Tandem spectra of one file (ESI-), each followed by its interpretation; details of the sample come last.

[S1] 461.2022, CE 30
56.910 43
59.014 100 C2H3O2-
87.009 58 C3H3O3-
370.390 48
What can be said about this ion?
Composition C21H33O11-; not identified further. Confidence 0.94. Retention time: 1616 s.

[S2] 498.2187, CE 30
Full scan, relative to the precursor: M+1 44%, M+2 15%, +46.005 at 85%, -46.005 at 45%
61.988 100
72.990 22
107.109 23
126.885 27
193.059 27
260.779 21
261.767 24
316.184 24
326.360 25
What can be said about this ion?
Unknown. Retention time: 1617 s.

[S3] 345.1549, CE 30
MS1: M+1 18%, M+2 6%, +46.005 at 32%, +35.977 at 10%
59.014 100 C2H3O2-
87.009 57 C3H3O3-
147.165 23
172.931 23
345.155 36 C16H25O8- precursor
What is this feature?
Composition C16H25O8-; not identified further. Confidence 0.91. Retention time: 1617 s.

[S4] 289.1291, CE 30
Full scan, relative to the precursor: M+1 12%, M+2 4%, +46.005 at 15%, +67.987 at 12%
59.014 100 C2H3O2-
73.029 23 C3H5O2-
113.025 24 C5H5O3-
113.061 21 C6H9O2-
Annotation?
Composition C13H21O7-; not identified further. Confidence 0.97. Retention time: 1617 s.

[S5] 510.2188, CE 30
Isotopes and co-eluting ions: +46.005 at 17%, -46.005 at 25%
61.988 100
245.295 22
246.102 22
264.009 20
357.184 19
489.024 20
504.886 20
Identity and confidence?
Unknown. Retention time: 1618 s.

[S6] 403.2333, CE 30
59.014 100 C2H3O2-
72.093 25
87.009 33 C3H3O3-
99.046 28 C5H7O2-
113.061 31 C6H9O2-
141.181 27
200.948 24
Which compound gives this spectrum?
Composition C20H35O8-; not identified further. Confidence 0.99. Retention time: 1619 s.

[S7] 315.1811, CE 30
59.014 100 C2H3O2-
87.009 19 C3H3O3-
113.024 17 C5H5O3-
255.233 17
273.307 17
Identity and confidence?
Composition C16H27O6-; not identified further. Confidence 0.98. Retention time: 1619 s.

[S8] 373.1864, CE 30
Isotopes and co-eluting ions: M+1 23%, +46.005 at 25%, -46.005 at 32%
57.035 12 C3H5O-
59.014 100 C2H3O2-
61.988 5
73.029 7 C3H5O2-
85.030 4
87.009 24 C3H3O3-
87.045 4
89.024 3
95.050 8 C6H7O-
97.066 11 C6H9O-
99.045 7 C5H7O2-
111.046 3
111.081 3
112.986 8
113.061 14 C6H9O2-
125.061 5 C7H9O2-
127.001 12
127.040 5 C6H7O3-
127.076 3
129.056 4 C6H9O3-
139.076 3
141.017 11
143.071 14 C7H11O3-
155.072 4
159.066 4 C7H11O4-
185.083 3
313.128 3
313.167 10
Annotation?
Composition C18H29O8-; not identified further. Confidence 1.00. Retention time: 1619 s.

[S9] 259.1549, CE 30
59.014 87 C2H3O2-
75.107 27
87.009 100 C3H3O3-
143.071 46 C7H11O3-
259.155 72 C13H23O5- precursor
Best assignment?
Composition C13H23O5-; not identified further. Confidence 0.99. Retention time: 1619 s.

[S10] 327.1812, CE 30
59.014 100 C2H3O2-
113.060 43 C6H9O2-
132.908 38
146.835 39
Identity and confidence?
Composition C17H27O6-; not identified further. Confidence 0.92. Retention time: 1620 s.

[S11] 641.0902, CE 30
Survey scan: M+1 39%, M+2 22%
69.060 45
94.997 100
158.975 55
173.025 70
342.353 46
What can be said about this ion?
Unassigned. Retention time: 1620 s.

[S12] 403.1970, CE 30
59.014 100 C2H3O2-
61.989 31
87.009 38 C3H3O3-
97.066 39 C6H9O-
141.145 41
223.814 35
Which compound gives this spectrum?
Composition C19H31O9-; not identified further. Confidence 0.98. Retention time: 1621 s.

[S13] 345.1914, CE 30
59.014 100 C2H3O2-
69.096 15
83.988 17
87.009 28 C3H3O3-
113.061 23 C6H9O2-
253.121 17
Which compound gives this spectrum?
Composition C17H29O7-; not identified further. Confidence 0.97. Retention time: 1621 s.

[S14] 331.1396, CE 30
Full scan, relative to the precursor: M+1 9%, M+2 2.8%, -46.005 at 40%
57.035 4
59.014 100 C2H3O2-
61.988 2
72.993 3
73.029 3
87.009 10 C3H3O3-
97.066 4
99.045 5 C5H7O2-
113.061 5 C6H9O2-
115.040 2
139.076 2
143.071 4
155.072 2
183.102 3
253.108 2
271.119 16 C13H19O6- (loss of C2H4O2)
Identity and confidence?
Composition C15H23O8-; not identified further. Confidence 1.00. Retention time: 1621 s.

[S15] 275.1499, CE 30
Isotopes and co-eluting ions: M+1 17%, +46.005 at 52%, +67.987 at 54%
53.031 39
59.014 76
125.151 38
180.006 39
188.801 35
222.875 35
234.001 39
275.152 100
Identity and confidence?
Not annotated. Retention time: 1622 s.

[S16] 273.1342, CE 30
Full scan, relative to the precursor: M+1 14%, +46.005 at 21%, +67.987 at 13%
59.014 73 C2H3O2-
87.009 34 C3H3O3-
213.078 69
273.135 100 C13H21O6- precursor
Which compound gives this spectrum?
Composition C13H21O6-; not identified further. Confidence 0.99. Retention time: 1623 s.

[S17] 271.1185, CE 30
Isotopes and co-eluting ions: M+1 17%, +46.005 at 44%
59.014 41 C2H3O2-
87.009 43 C3H3O3-
271.120 100 C13H19O6- precursor
Annotation?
Composition C13H19O6-; not identified further. Confidence 0.98. Retention time: 1623 s.

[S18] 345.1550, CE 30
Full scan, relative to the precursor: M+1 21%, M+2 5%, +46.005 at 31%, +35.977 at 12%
59.014 100 C2H3O2-
87.009 31 C3H3O3-
166.140 22
181.157 21
345.154 21 C16H25O8- precursor
What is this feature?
Composition C16H25O8-; not identified further. Confidence 0.90. Retention time: 1623 s.

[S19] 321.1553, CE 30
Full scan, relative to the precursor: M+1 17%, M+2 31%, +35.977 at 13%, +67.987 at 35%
59.014 100 C2H3O2-
67.919 25
88.962 27
97.067 35 C6H9O-
175.218 23
What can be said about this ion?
Composition C14H25O8-; not identified further. Confidence 0.92. Retention time: 1623 s.

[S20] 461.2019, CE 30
59.014 100 C2H3O2-
96.881 22
97.066 30 C6H9O-
113.061 21 C6H9O2-
158.891 24
242.041 24
256.884 25
What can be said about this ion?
Composition C21H33O11-; not identified further. Confidence 0.97. Retention time: 1623 s.

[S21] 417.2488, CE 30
59.014 100 C2H3O2-
102.040 20
105.094 20
113.060 25 C6H9O2-
158.973 22
What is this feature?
Composition C21H37O8-; not identified further. Confidence 0.94. Retention time: 1623 s.

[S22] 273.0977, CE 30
59.014 100 C2H3O2-
87.009 49 C3H3O3-
213.077 58 C10H13O5- (loss of C2H4O2)
273.098 91 C12H17O7- precursor
What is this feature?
Composition C12H17O7-; not identified further. Confidence 0.99. Retention time: 1624 s.

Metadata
Sample origin: Caenorhabditis elegans
Mass spectrometer: Thermo Orbitrap ID-X Tribrid
Medium: NGM plates with OP50, 51 mM NaCl
Genotype: osm-8(dr170) mutant
Method: negative mode lipidomics, C18
Material: whole worms (day 1 adults)
Time: day 1 adult
Sample: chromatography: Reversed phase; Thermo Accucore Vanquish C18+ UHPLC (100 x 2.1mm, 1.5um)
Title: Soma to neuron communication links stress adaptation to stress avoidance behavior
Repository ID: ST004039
